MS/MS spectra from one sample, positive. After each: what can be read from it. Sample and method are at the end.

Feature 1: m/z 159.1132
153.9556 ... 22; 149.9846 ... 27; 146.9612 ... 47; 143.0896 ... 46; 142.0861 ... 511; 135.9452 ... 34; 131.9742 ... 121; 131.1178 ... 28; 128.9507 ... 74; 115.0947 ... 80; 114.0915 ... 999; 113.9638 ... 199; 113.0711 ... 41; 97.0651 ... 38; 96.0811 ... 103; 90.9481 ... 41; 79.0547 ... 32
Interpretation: Composition C7H15N2O2+; not identified further. Observed at 0.5 min.

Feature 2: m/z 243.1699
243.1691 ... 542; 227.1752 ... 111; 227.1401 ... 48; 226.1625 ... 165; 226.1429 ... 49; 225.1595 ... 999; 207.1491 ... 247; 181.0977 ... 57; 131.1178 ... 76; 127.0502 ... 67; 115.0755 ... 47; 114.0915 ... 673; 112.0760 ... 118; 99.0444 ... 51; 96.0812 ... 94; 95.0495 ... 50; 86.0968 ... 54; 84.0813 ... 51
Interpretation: Assigned ions: 225.1595 C12H21N2O2+, 207.1491 C12H19N2O+, 131.1178 C6H15N2O+, 114.0915 C6H12NO+, 112.0760 C6H10NO+, 96.0812 C6H10N+. Composition C12H23N2O3+; not identified further. Observed at 0.6 min.

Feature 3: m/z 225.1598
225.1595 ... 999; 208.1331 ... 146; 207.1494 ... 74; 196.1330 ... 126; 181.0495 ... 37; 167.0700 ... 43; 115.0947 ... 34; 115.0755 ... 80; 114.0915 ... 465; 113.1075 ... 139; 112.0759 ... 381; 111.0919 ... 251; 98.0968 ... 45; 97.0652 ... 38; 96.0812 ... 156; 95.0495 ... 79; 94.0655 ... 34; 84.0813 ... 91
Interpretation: Composition C12H21N2O2+; not identified further. Possibly an in-source product of scan 2. Observed at 0.6 min.

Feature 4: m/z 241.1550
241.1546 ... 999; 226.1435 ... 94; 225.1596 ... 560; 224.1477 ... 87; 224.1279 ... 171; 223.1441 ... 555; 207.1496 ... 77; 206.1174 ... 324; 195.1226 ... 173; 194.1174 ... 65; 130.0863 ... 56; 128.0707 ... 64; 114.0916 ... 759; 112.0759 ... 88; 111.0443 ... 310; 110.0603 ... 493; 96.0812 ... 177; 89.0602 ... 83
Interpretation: Fragment formulas: 223.1441 C12H19N2O2+, 206.1174 C12H16NO2+, 114.0916 C6H12NO+, 111.0443 C6H7O2+, 110.0603 C6H8NO+, 96.0812 C6H10N+. Composition C12H21N2O3+; not identified further. Observed at 0.7 min.

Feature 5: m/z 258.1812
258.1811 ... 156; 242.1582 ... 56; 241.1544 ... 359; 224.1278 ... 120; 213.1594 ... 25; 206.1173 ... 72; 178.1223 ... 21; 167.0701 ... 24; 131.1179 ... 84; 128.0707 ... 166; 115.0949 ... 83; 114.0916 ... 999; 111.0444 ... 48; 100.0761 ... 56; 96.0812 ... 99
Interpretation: Composition C12H24N3O3+; not identified further. Likely class: Fatty Acyls. Observed at 0.7 min.

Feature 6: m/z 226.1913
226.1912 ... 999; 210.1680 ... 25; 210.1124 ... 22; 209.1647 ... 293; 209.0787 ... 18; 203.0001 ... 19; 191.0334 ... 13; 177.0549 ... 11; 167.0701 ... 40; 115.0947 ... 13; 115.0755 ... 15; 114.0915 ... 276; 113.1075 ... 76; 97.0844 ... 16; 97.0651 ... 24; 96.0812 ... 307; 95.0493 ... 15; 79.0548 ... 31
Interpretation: Fragments: 209.1647 C12H21N2O+, 114.0915 C6H12NO+, 96.0812 C6H10N+. Composition C12H24N3O+; not identified further. Observed at 0.8 min.

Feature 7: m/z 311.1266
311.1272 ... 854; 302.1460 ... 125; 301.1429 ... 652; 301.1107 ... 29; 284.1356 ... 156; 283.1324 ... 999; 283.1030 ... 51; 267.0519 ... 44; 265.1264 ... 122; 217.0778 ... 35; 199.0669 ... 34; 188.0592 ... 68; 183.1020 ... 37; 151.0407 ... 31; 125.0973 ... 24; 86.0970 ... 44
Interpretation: No confident match or formula. Observed at 0.9 min.

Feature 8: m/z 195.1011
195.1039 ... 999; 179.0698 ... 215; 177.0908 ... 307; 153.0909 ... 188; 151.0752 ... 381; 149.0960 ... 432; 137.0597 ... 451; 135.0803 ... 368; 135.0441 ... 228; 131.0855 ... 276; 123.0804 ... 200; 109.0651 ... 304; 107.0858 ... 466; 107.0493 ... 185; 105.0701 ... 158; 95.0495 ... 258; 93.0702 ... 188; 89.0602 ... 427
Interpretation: Unknown. Observed at 1.3 min.

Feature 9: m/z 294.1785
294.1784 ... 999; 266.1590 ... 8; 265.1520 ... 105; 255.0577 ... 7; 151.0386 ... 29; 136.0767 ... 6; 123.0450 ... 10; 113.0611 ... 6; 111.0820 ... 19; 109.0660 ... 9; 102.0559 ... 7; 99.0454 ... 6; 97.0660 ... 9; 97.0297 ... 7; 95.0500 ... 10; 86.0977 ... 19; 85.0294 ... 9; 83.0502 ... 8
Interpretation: Composition C13H25N3NaO3+; not identified further. Another ion of the same compound would help confirm this. Observed at 1.3 min.

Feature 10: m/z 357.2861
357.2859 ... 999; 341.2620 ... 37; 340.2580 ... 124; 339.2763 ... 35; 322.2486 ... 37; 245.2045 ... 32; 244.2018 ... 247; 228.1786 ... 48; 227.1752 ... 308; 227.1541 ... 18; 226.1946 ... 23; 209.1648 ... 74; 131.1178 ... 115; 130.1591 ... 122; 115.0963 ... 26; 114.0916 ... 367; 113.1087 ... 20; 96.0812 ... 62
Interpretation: C18H37N4O3+; most likely C18H36N4O3 as [M+H]+. No structure assigned. Observed at 1.4 min.
Structure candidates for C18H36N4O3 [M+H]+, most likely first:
NCCCCCC(=O)NCCCCCC(=O)NCCCCCC(N)=O (in silico): 21%
other: 79%

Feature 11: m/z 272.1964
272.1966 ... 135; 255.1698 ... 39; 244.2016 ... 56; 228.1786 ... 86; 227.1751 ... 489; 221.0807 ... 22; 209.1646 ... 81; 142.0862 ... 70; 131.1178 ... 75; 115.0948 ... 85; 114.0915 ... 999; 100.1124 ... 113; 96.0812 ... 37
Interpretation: Composition C13H26N3O3+; not identified further. Likely class: Carboxylic acids and derivatives. Observed at 1.4 min.
Structure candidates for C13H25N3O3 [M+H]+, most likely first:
NC(=O)CCCCCNC(=O)CCCCCNC=O (in silico): 10%
other: 90%

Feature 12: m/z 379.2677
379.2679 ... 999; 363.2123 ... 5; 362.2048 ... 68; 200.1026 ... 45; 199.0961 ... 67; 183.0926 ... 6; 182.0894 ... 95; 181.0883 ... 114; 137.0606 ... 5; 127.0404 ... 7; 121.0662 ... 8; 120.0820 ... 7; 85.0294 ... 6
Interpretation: C18H36N4NaO3+; most likely C18H36N4O3 as [M+Na]+. No structure assigned. Another ion of the same compound would help confirm this. Observed at 1.4 min.

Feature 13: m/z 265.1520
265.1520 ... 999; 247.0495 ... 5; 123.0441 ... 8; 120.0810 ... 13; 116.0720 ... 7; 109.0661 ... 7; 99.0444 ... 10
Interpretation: Composition C12H22N2NaO3+; not identified further. Another ion of the same compound would help confirm this. Observed at 1.4 min.

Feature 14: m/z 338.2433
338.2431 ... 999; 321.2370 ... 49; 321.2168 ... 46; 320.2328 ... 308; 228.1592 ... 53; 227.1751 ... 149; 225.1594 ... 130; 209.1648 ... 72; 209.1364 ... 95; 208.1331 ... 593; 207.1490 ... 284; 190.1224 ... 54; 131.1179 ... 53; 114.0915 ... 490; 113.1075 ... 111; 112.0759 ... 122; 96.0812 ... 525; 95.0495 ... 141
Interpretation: Composition C18H32N3O3+; not identified further. Observed at 1.7 min.

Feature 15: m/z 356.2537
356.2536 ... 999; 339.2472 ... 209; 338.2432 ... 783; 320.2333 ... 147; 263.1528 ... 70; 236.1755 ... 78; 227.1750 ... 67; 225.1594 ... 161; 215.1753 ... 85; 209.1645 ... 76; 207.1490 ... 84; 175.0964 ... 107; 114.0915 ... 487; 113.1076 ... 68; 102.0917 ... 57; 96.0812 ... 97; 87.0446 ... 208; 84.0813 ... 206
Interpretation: C18H34N3O4+; most likely C18H33N3O4 as [M+H]+. No structure assigned. Observed at 1.8 min.

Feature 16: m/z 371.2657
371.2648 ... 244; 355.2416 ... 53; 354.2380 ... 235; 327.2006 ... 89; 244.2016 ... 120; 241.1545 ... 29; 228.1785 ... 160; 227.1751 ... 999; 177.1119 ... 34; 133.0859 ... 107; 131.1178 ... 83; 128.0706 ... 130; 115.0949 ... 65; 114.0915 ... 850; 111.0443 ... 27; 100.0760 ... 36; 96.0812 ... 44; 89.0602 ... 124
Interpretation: C18H35N4O4+; most likely C18H34N4O4 as [M+H]+. No structure assigned. Likely class: Fatty Acyls. Observed at 1.8 min.
Structure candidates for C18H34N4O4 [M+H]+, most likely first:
NC(=O)CCCCCNC(=O)CCCCCNC(=O)CCCCC(N)=O (in silico): 22%
other: 78%

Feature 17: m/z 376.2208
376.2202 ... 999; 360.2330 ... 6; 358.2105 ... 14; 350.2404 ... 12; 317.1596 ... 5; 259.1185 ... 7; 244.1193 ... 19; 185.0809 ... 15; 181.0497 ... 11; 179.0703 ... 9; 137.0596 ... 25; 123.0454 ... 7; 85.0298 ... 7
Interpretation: Composition C18H31N3NaO4+; not identified further. Another ion of the same compound would help confirm this. Observed at 1.8 min.

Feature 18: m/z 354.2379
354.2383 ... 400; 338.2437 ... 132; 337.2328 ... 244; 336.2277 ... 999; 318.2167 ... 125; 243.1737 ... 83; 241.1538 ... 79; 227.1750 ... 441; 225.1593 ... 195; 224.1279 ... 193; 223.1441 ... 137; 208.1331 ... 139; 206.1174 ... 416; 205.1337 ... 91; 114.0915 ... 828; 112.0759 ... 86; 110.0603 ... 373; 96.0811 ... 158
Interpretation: Composition C18H32N3O4+; not identified further. May be an in-source fragment of scan 16. Observed at 1.8 min.

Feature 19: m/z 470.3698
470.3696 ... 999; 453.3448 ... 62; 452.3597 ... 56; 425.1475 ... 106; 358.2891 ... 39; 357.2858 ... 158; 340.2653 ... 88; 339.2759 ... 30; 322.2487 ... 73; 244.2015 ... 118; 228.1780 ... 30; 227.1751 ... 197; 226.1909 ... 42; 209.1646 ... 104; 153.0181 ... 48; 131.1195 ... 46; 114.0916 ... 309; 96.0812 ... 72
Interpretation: Composition C24H48N5O4+; not identified further. Likely class: Carboxylic acids and derivatives. Observed at 2.0 min.

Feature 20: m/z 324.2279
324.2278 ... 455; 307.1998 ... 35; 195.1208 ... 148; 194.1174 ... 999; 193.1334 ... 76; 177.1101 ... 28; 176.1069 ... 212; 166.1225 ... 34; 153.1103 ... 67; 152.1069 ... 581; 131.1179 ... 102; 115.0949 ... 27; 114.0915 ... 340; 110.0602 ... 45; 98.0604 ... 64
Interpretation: Fragments: 194.1174 C11H16NO2+, 152.1069 C9H14NO+, 131.1179 C6H15N2O+, 114.0915 C6H12NO+. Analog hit: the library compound | CC(=O)NCCCCNCc1ccco1 | [M+H]+ | delta +113.0841 | +C6H11NO. So [M+H]+ of C17H29N3O3. Probably a leucine or isoleucine residue added; the site is not known. Treat the relationship as a lead only. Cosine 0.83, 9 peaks. Observed at 2.0 min.

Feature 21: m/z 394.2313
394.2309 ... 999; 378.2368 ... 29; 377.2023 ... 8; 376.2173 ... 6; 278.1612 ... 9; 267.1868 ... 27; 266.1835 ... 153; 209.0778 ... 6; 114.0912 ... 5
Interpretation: Composition C18H33N3NaO5+; not identified further. Observed at 2.1 min.

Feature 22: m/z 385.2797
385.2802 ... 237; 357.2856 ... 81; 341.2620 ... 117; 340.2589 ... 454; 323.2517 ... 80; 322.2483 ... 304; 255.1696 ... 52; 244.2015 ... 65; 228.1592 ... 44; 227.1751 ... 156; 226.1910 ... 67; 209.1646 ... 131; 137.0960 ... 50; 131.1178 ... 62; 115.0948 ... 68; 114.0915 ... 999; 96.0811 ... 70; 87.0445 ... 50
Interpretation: Fragments: 357.2856 C18H37N4O3+, 340.2589 C18H34N3O3+, 322.2483 C18H32N3O2+, 227.1751 C12H23N2O2+, 209.1646 C12H21N2O+, 114.0915 C6H12NO+. C19H37N4O4+; most likely C19H36N4O4 as [M+H]+. No structure assigned. Likely class: Carboxylic acids and derivatives. Observed at 2.1 min.
Structure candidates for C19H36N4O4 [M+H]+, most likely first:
NC(=O)CCCCCNC(=O)CCCCCNC(=O)CCCCCNC=O (in silico): 13%
other: 87%

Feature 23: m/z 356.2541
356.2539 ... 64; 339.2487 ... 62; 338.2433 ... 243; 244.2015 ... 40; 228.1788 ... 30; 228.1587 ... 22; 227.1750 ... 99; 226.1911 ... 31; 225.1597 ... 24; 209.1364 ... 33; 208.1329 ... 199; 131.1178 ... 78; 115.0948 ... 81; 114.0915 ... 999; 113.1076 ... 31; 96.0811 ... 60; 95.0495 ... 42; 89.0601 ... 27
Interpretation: C18H34N3O4+; most likely C18H33N3O4 as [M+H]+. No structure assigned. Observed at 2.1 min.
Structure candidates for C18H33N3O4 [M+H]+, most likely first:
CC(=O)CCCC(=O)NCCCCCC(=O)NCCCCCC(N)=O (in silico): 13%
other: 87%

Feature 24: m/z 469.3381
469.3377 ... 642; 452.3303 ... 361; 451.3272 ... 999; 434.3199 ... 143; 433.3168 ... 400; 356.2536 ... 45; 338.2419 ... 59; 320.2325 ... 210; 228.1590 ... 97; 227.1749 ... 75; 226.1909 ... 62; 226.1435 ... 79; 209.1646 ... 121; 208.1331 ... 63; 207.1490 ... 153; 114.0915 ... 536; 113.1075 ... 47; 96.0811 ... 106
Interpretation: C24H45N4O5+; most likely C24H44N4O5 as [M+H]+. No structure assigned. Observed at 2.1 min.
Structure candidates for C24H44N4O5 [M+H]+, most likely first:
O=C1CCCCCNC(=O)CCCCCNC(=O)CCCC(O)CNC(=O)CCCCCN1 (in silico): 11%
O=C1CCCCCNC(=O)CCCCCNC(=O)CCC(O)CCNC(=O)CCCCCN1 (in silico): 3%
other: 86%

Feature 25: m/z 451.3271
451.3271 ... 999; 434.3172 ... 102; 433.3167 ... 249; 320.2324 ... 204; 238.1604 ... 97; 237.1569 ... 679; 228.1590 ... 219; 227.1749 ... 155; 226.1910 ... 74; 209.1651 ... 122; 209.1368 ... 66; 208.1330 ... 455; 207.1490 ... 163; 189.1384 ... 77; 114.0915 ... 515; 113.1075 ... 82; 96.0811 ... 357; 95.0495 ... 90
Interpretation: Assigned ions: 237.1569 C8H21N4O4+, 208.1330 C12H18NO2+, 114.0915 C6H12NO+. Composition C24H43N4O4+; not identified further. Observed at 2.2 min.

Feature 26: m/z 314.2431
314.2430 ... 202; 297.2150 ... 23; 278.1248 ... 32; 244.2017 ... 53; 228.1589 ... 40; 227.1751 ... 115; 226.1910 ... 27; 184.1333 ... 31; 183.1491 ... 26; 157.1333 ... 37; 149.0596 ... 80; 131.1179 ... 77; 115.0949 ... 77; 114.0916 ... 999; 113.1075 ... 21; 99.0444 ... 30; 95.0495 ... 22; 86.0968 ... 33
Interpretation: Composition C16H32N3O3+; not identified further. Observed at 2.2 min.

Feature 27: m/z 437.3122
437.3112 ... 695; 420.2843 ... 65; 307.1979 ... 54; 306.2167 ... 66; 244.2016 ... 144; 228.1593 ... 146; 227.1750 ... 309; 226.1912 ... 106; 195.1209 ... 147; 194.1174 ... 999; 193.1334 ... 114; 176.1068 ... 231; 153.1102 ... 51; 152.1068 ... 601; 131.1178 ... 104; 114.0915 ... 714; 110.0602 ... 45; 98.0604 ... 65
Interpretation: C23H41N4O4+; most likely C23H40N4O4 as [M+H]+. No structure assigned. Observed at 2.3 min.

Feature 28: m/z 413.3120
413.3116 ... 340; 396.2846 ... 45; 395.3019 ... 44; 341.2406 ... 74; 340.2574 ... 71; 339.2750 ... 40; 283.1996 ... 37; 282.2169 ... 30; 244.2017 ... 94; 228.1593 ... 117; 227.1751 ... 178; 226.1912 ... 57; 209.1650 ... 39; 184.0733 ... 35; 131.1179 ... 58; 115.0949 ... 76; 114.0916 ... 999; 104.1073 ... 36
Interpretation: Main product ions: 244.2017 C12H26N3O2+, 228.1593 C12H22NO3+, 227.1751 C12H23N2O2+, 114.0916 C6H12NO+. Best ion formula, uncertain: C21H41N4O4+. Observed at 2.3 min.

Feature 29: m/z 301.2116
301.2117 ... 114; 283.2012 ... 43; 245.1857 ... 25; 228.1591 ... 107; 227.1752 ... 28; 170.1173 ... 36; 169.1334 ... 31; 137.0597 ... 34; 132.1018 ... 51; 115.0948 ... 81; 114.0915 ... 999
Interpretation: Composition C15H29N2O4+; not identified further. Likely class: Fatty Acyls. Observed at 2.3 min.

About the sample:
Listed for the study as a whole: Homo sapiens, environmental samples
MS platform: Orbitrap (Q-Exactive)
Preparation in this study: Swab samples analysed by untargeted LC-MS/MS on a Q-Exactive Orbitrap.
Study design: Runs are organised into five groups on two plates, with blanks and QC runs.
Material: swab
Accession: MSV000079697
